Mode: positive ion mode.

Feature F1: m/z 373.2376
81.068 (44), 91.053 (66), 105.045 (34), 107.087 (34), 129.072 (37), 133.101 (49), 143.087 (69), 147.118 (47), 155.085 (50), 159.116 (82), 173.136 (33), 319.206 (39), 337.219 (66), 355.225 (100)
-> Ion formula C23H33O4+; adduct and structure open. Class: Steroids and steroid derivatives. Elutes at 166 s.

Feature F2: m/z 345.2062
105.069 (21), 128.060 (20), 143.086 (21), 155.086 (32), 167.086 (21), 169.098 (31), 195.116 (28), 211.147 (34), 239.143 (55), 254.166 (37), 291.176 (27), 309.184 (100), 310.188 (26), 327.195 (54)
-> Ion formula C21H29O4+; adduct and structure open. Elutes at 169 s.
Structure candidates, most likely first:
CC(=O)C1(O)CCC2C3CC(O)C4=CC(=O)CCC4(C)C3C(O)CC21C as [M+H-H2O]+, p=30%
Stizophyllin, CC(=O)C1=CCC2C3=CCC4=CC(O)C(O)CC4(C)C3CC(O)C12C as [M+H]+, p=24%
other, p=46%

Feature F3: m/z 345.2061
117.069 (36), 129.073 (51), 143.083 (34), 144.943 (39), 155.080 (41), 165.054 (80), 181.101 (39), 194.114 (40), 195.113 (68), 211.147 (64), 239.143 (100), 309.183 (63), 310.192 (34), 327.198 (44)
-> Ion formula C21H29O4+; adduct and structure open. Elutes at 171 s.
Structure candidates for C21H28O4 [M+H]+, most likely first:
Anecortave, CC12CCC(=O)C=C1CCC1C2=CCC2(C)C1CCC2(O)C(=O)CO, p=33%
CC12CC(O)C3C4CCC(=O)C=C4CCC3C1CCC21CCC(=O)O1, p=13%
Carneic acid K, CC(=CCO)C1C(C)=CC2CC(=O)CC(C)C2C1C=CC=CC(=O)O, p=5%
other, p=49%

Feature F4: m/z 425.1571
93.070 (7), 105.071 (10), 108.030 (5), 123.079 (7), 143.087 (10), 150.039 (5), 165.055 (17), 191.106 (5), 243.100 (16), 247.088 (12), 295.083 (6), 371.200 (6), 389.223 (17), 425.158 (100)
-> Best structure, with high confidence: CCC=C1C=C2CC(OC(=O)c3c(C)cc(OC)cc3O)C(C)(O)C(=O)C2CO1 (C22H26O7, [M+Na]+). Elutes at 197 s.
Structure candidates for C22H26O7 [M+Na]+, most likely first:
CCC=C1C=C2CC(OC(=O)c3c(C)cc(OC)cc3O)C(C)(O)C(=O)C2CO1, p=100%
other, p=0%

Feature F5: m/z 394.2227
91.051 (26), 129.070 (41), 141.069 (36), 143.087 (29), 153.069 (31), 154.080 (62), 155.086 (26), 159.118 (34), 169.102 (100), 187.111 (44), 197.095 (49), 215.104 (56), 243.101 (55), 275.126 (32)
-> Ion formula C21H32NO6+; adduct and structure open. Class: Prenol lipids. Elutes at 210 s.

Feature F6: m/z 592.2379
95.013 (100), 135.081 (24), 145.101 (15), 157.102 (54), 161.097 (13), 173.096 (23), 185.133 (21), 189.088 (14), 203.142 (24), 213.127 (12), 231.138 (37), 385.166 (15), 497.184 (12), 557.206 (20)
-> C29H38NO12+; most likely C29H34O12 as [M+NH4]+. No structure assigned. Class: Prenol lipids. Elutes at 223 s.

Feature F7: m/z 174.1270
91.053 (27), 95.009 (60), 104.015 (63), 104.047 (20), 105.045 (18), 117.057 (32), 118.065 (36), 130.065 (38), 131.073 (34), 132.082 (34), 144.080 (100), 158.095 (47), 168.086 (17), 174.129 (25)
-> Ion formula C12H16N+; adduct and structure open. Elutes at 241 s.
Structure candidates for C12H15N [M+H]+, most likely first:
2,2,4-Trimethyl-1,2-dihydroquinoline, CC1=CC(C)(C)Nc2ccccc21, p=35%
other, p=65%

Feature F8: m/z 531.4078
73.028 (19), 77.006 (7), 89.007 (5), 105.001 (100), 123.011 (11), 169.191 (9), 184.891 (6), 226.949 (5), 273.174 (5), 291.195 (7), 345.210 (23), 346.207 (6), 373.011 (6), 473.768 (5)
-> C30H59O5S+; most likely C30H58O5S as [M+H]+. No structure assigned. Class: Carboxylic acids and derivatives. Elutes at 350 s.
Structure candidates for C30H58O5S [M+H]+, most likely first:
Didodecyl 3,3'-sulphinylbispropionate, CCCCCCCCCCCCOC(=O)CC[S+]([O-])CCC(=O)OCCCCCCCCCCCC, p=30%
CCCCCCCCCCCCOC(=O)CCSCCC(=O)OCCCCCCC(O)CCCCC, p=4%
CCCCCCCCCCCCOC(=O)CCSCC(O)C(=O)OCCCCCCCCCCCC, p=3%
CCCCCCCCCCCCOC(=O)CCSCCC(=O)OCCCCCCCCCCCCO (in silico), p=3%
other, p=60%

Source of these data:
Mass spectrometer: Maxis II HD Bruker q-TOF
Study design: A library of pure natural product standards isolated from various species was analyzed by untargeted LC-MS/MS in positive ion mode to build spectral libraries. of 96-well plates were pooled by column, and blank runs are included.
Run type: standard
Study: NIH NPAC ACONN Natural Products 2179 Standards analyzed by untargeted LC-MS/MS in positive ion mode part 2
